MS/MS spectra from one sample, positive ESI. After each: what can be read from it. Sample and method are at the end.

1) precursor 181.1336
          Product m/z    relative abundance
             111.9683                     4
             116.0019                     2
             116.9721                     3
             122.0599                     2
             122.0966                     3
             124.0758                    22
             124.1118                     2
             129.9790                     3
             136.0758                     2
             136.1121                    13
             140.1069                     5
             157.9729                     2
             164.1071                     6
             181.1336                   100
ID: Composition C10H17N2O+; not identified further. Observed at 0.9 min.
Annotated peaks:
122.0599 C7H8NO+ (loss of C3H9N)
122.0966 C8H12N+ (loss of C2H5NO)
124.0758 C7H10NO+ (loss of C3H7N)
124.1118 C8H14N+ (loss of C2H3NO)
136.0758 C8H10NO+ (loss of C2H7N)
136.1121 C9H14N+ (loss of CH3NO)
140.1069 C8H14NO+ (loss of C2H3N)
164.1071 C10H14NO+ (loss of NH3)
181.1336 C10H17N2O+ (precursor)

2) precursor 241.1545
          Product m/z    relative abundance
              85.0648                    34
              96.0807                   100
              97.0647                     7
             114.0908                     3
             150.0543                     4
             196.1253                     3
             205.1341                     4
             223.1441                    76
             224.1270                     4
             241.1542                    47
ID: Composition C12H21N2O3+; not identified further. Observed at 1.6 min.
Annotated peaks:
85.0648 C5H9O+ (loss of C7H12N2O2)
96.0807 C6H10N+ (loss of C6H11NO3)
97.0647 C6H9O+ (loss of C6H12N2O2)
205.1341 C12H17N2O+ (loss of 2 H2O)
223.1441 C12H19N2O2+ (loss of H2O)
241.1542 C12H21N2O3+ (precursor)

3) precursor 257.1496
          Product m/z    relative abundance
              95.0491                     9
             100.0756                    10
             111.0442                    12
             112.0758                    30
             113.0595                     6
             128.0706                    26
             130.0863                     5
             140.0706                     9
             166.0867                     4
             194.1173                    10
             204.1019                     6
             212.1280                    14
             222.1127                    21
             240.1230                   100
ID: Composition C12H21N2O4+; not identified further. Observed at 2.2 min.
Annotated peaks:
95.0491 C6H7O+ (loss of C6H14N2O3)
100.0756 C5H10NO+ (loss of C7H11NO3)
111.0442 C6H7O2+ (loss of C6H14N2O2)
112.0758 C6H10NO+ (loss of C6H11NO3)
113.0595 C6H9O2+ (loss of C6H12N2O2)
128.0706 C6H10NO2+ (loss of C6H11NO2)
130.0863 C6H12NO2+ (loss of C6H9NO2)
140.0706 C7H10NO2+ (loss of C5H11NO2)
194.1173 C11H16NO2+ (loss of CH5NO2)
204.1019 C12H14NO2+ (loss of 2 H2O + NH3)
212.1280 C11H18NO3+ (loss of CH3NO)
222.1127 C12H16NO3+ (loss of H2O + NH3)
240.1230 C12H18NO4+ (loss of NH3)

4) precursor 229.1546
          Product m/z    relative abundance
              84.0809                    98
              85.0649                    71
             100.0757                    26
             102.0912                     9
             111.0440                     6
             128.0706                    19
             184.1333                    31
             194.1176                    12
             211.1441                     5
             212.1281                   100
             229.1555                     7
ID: Composition C11H21N2O3+; not identified further. Observed at 2.2 min.
Annotated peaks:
84.0809 C5H10N+ (loss of C6H11NO3)
85.0649 C5H9O+ (loss of C6H12N2O2)
100.0757 C5H10NO+ (loss of C6H11NO2)
102.0912 C5H12NO+ (loss of C6H9NO2)
111.0440 C6H7O2+ (loss of C5H14N2O)
128.0706 C6H10NO2+ (loss of C5H11NO)
184.1333 C10H18NO2+ (loss of CH3NO)
194.1176 C11H16NO2+ (loss of H2O + NH3)
211.1441 C11H19N2O2+ (loss of H2O)
212.1281 C11H18NO3+ (loss of NH3)
229.1555 C11H21N2O3+ (precursor)

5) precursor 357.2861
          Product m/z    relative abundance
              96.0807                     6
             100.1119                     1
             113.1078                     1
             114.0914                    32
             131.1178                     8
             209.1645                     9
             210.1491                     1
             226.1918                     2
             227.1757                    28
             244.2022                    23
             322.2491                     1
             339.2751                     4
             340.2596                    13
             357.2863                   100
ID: Likely formula C18H36N4O3 ([M+H]+, ion C18H37N4O3+). Observed at 2.7 min.
Annotated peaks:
96.0807 C6H10N+
113.1078 C6H13N2+
114.0914 C6H12NO+
131.1178 C6H15N2O+
209.1645 C12H21N2O+ (loss of C6H16N2O2)
226.1918 C12H24N3O+ (loss of C6H13NO2)
227.1757 C12H23N2O2+ (loss of C6H14N2O)
244.2022 C12H26N3O2+ (loss of C6H11NO)
322.2491 C18H32N3O2+ (loss of H2O + NH3)
339.2751 C18H35N4O2+ (loss of H2O)
340.2596 C18H34N3O3+ (loss of NH3)
357.2863 C18H37N4O3+ (precursor)
Candidates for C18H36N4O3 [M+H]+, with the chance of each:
NCCCCCC(=O)NCCCCCC(=O)NCCCCCC(N)=O (in silico) (0.21)
other (0.79)

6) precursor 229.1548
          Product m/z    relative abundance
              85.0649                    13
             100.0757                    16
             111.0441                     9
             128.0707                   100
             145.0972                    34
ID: Likely formula C11H20N2O3 ([M+H]+, ion C11H21N2O3+). Observed at 2.8 min.
Annotated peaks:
85.0649 C5H9O+ (loss of C6H12N2O2)
100.0757 C5H10NO+ (loss of C6H11NO2)
111.0441 C6H7O2+ (loss of C5H14N2O)
128.0707 C6H10NO2+ (loss of C5H11NO)
145.0972 C6H13N2O2+ (loss of C5H8O)

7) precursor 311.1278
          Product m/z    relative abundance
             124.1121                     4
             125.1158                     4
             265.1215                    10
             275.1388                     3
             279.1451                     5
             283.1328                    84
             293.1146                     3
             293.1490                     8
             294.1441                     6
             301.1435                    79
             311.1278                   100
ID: Composition C19H19O4+; not identified further. Observed at 2.9 min.
Annotated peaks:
265.1215 C18H17O2+ (loss of CH2O2)
283.1328 C18H19O3+ (loss of CO)
311.1278 C19H19O4+ (precursor)

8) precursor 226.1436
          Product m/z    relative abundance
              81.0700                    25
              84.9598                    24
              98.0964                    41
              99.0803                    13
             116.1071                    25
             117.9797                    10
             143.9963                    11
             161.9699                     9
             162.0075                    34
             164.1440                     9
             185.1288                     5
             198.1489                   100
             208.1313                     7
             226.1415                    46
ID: Composition C12H20NO3+; not identified further. Observed at 2.9 min.
Annotated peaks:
81.0700 C6H9+ (loss of C6H11NO3)
98.0964 C6H12N+ (loss of C6H8O3)
99.0803 C6H11O+ (loss of C6H9NO2)
116.1071 C6H14NO+ (loss of C6H6O2)
164.1440 C11H18N+ (loss of CH2O3)
198.1489 C11H20NO2+ (loss of CO)
226.1415 C12H20NO3+ (precursor)

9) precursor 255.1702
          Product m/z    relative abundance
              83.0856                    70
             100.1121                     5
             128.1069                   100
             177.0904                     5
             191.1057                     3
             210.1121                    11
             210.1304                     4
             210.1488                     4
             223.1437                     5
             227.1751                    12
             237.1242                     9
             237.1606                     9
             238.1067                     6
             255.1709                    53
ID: Composition C13H23N2O3+; not identified further. Observed at 3.1 min.
Annotated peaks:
83.0856 C6H11+ (loss of C7H12N2O3)
100.1121 C6H14N+ (loss of C7H9NO3)
128.1069 C7H14NO+ (loss of C6H9NO2)
177.0904 C11H13O2+ (loss of C2H10N2O)
210.1121 C11H16NO3+ (loss of C2H7N)
210.1488 C12H20NO2+ (loss of CH3NO)
223.1437 C12H19N2O2+ (loss of CH4O)
227.1751 C12H23N2O2+ (loss of CO)
237.1606 C13H21N2O2+ (loss of H2O)
255.1709 C13H23N2O3+ (precursor)

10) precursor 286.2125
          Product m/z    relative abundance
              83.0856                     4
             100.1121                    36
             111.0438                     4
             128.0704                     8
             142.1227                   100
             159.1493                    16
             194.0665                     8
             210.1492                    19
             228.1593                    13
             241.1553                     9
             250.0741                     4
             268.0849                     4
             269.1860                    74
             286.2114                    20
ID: Likely formula C14H27N3O3 ([M+H]+, ion C14H28N3O3+). Observed at 3.3 min.
Annotated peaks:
83.0856 C6H11+
100.1121 C6H14N+ (loss of C8H14N2O3)
111.0438 C6H7O2+ (loss of C8H21N3O)
128.0704 C6H10NO2+ (loss of C8H18N2O)
142.1227 C8H16NO+ (loss of C6H12N2O2)
159.1493 C8H19N2O+ (loss of C6H9NO2)
210.1492 C12H20NO2+ (loss of C2H8N2O)
228.1593 C12H22NO3+ (loss of C2H6N2)
241.1553 C12H21N2O3+ (loss of C2H7N)
269.1860 C14H25N2O3+ (loss of NH3)
286.2114 C14H28N3O3+ (precursor)
Candidates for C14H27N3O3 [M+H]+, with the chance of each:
CC(=O)NCCCCCCNC(=O)CCCCC(N)=O (in silico) (0.19)
other (0.81)

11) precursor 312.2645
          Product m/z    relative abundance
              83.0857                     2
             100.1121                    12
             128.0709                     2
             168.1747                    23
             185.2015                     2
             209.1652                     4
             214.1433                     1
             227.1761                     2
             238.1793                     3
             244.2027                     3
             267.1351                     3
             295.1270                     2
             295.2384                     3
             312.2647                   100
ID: Composition C17H34N3O2+; not identified further. Observed at 3.3 min.
Annotated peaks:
83.0857 C6H11+
100.1121 C6H14N+
128.0709 C6H10NO2+ (loss of C11H24N2)
168.1747 C11H22N+ (loss of C6H12N2O2)
185.2015 C11H25N2+ (loss of C6H9NO2)
209.1652 C12H21N2O+ (loss of C5H13NO)
227.1761 C12H23N2O2+ (loss of C5H11N)
238.1793 C14H24NO2+ (loss of C3H10N2)
244.2027 C12H26N3O2+ (loss of C5H8)
295.2384 C17H31N2O2+ (loss of NH3)
312.2647 C17H34N3O2+ (precursor)

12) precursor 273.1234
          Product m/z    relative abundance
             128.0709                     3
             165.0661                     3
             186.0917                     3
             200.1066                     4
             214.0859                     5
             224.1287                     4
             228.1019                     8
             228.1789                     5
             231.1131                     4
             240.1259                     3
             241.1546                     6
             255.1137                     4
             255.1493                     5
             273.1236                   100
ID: Composition C15H17N2O3+; not identified further. Observed at 3.3 min.
Annotated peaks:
128.0709 C6H10NO2+ (loss of C9H7NO)
165.0661 C8H9N2O2+ (loss of C7H8O)
186.0917 C12H12NO+ (loss of C3H5NO2)
200.1066 C13H14NO+ (loss of C2H3NO2)
214.0859 C13H12NO2+ (loss of C2H5NO)
228.1019 C14H14NO2+ (loss of CH3NO)
231.1131 C13H15N2O2+ (loss of C2H2O)
255.1137 C15H15N2O2+ (loss of H2O)
273.1236 C15H17N2O3+ (precursor)

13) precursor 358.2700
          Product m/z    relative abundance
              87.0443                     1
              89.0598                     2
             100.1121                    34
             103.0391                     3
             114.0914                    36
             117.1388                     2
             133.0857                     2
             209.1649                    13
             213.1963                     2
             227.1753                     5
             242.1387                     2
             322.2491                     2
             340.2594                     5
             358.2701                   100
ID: Likely formula C18H35N3O4 ([M+H]+, ion C18H36N3O4+). Class: Fatty Acyls. Observed at 3.4 min.
Annotated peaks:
100.1121 C6H14N+
103.0391 C4H7O3+
114.0914 C6H12NO+
117.1388 C6H17N2+
209.1649 C12H21N2O+ (loss of C6H15NO3)
213.1963 C12H25N2O+ (loss of C6H11NO3)
227.1753 C12H23N2O2+ (loss of C6H13NO2)
242.1387 C12H20NO4+ (loss of C6H16N2)
322.2491 C18H32N3O2+ (loss of 2 H2O)
340.2594 C18H34N3O3+ (loss of H2O)
358.2701 C18H36N3O4+ (precursor)
Candidates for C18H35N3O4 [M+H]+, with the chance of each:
6-[6-(6-aminohexanoylamino)hexanoylamino]hexanoic acid, NCCCCCC(=O)NCCCCCC(=O)NCCCCCC(=O)O (0.06)
NCCCCCCNC(=O)CCCCC(=O)NCCCCCC(=O)O (in silico) (0.05)
other (0.89)

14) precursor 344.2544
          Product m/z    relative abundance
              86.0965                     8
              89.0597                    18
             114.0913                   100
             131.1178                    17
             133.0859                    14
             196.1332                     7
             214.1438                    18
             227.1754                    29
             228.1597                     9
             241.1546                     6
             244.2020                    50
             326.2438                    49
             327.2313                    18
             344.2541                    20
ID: Likely formula C17H33N3O4 ([M+H]+, ion C17H34N3O4+). Observed at 3.4 min.
Annotated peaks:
86.0965 C5H12N+
114.0913 C6H12NO+
131.1178 C6H15N2O+
196.1332 C11H18NO2+ (loss of C6H16N2O2)
214.1438 C11H20NO3+ (loss of C6H14N2O)
227.1754 C12H23N2O2+ (loss of C5H11NO2)
228.1597 C12H22NO3+ (loss of C5H12N2O)
241.1546 C12H21N2O3+ (loss of C5H13NO)
244.2020 C12H26N3O2+ (loss of C5H8O2)
326.2438 C17H32N3O3+ (loss of H2O)
344.2541 C17H34N3O4+ (precursor)

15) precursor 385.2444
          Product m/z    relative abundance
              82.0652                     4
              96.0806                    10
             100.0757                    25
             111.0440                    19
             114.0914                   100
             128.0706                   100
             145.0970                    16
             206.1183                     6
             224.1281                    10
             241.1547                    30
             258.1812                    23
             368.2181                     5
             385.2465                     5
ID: Likely formula C18H32N4O5 ([M+H]+, ion C18H33N4O5+). Observed at 3.4 min.
Annotated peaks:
96.0806 C6H10N+
100.0757 C5H10NO+
111.0440 C6H7O2+
114.0914 C6H12NO+
128.0706 C6H10NO2+
145.0970 C6H13N2O2+
206.1183 C12H16NO2+ (loss of C6H17N3O3)
224.1281 C12H18NO3+ (loss of C6H15N3O2)
241.1547 C12H21N2O3+ (loss of C6H12N2O2)
258.1812 C12H24N3O3+ (loss of C6H9NO2)
368.2181 C18H30N3O5+ (loss of NH3)
385.2465 C18H33N4O5+ (precursor)

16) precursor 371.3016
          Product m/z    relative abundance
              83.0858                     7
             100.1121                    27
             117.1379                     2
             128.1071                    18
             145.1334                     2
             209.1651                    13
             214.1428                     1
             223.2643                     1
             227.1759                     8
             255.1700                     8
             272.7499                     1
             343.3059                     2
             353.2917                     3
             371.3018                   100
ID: Likely formula C19H38N4O3 ([M+H]+, ion C19H39N4O3+). Observed at 3.4 min.
Annotated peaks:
83.0858 C6H11+
100.1121 C6H14N+
117.1379 C6H17N2+
128.1071 C7H14NO+
145.1334 C7H17N2O+
209.1651 C12H21N2O+ (loss of C7H18N2O2)
227.1759 C12H23N2O2+ (loss of C7H16N2O)
255.1700 C13H23N2O3+ (loss of C6H16N2)
343.3059 C18H39N4O2+ (loss of CO)
353.2917 C19H37N4O2+ (loss of H2O)
371.3018 C19H39N4O3+ (precursor)
Candidates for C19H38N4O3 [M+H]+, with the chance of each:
NCCCCCCNC(=O)CCCCC(=O)NCCCCCCNC=O (in silico) (0.17)
other (0.83)

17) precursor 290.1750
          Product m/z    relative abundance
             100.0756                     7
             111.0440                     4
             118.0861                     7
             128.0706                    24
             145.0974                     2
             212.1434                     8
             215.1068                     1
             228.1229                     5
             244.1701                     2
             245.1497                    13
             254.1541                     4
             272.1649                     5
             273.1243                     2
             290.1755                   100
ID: Composition C17H24NO3+; not identified further. Observed at 3.4 min.
Annotated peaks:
100.0756 C5H10NO+ (loss of C12H14O2)
111.0440 C6H7O2+ (loss of C11H17NO)
118.0861 C5H12NO2+ (loss of C12H12O)
128.0706 C6H10NO2+ (loss of C11H14O)
212.1434 C15H18N+ (loss of C2H6O3)
215.1068 C14H15O2+ (loss of C3H9NO)
244.1701 C16H22NO+ (loss of CH2O2)
254.1541 C17H20NO+ (loss of 2 H2O)
272.1649 C17H22NO2+ (loss of H2O)
290.1755 C17H24NO3+ (precursor)

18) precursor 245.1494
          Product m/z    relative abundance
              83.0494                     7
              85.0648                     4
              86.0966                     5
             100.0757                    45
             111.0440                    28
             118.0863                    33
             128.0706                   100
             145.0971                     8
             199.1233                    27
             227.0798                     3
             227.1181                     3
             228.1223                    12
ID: Composition C11H21N2O4+; not identified further. Observed at 3.4 min.
Annotated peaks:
83.0494 C5H7O+ (loss of C6H14N2O3)
85.0648 C5H9O+ (loss of C6H12N2O3)
86.0966 C5H12N+ (loss of C6H9NO4)
100.0757 C5H10NO+ (loss of C6H11NO3)
111.0440 C6H7O2+ (loss of C5H14N2O2)
118.0863 C5H12NO2+ (loss of C6H9NO2)
128.0706 C6H10NO2+ (loss of C5H11NO2)
145.0971 C6H13N2O2+ (loss of C5H8O2)
228.1223 C11H18NO4+ (loss of NH3)

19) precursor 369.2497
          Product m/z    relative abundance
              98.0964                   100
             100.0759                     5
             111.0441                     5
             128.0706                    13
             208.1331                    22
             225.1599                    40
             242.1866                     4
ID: Best ion formula, uncertain: C18H33N4O4+. Observed at 3.5 min.
Annotated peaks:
98.0964 C6H12N+
100.0759 C5H10NO+
111.0441 C6H7O2+
128.0706 C6H10NO2+
208.1331 C12H18NO2+ (loss of C6H15N3O2)
225.1599 C12H21N2O2+ (loss of C6H12N2O2)
Candidates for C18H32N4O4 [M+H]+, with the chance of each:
NC(=O)CCCCC(=O)NC1(NC(=O)CCCCC(N)=O)CCCCC1 (in silico) (0.14)
other (0.86)

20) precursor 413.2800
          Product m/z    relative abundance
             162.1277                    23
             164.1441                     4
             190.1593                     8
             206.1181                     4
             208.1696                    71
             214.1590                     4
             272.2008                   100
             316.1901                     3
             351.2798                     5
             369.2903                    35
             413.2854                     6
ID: Likely formula C25H36N2O3 ([M+H]+, ion C25H37N2O3+). Observed at 3.5 min.
Annotated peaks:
162.1277 C11H16N+
190.1593 C13H20N+
208.1696 C13H22NO+
272.2008 C18H26NO+ (loss of C7H11NO2)
351.2798 C24H35N2+ (loss of CH2O3)
369.2903 C24H37N2O+ (loss of CO2)

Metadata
Source given for the study: environmental samples
Mass spectrometer: Q Exactive
Method: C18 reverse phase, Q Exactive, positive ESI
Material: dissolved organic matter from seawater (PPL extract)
Extract: solid phase extraction (PPL), methanol
Study: Lab ETNP 2017 and 2018
Accession: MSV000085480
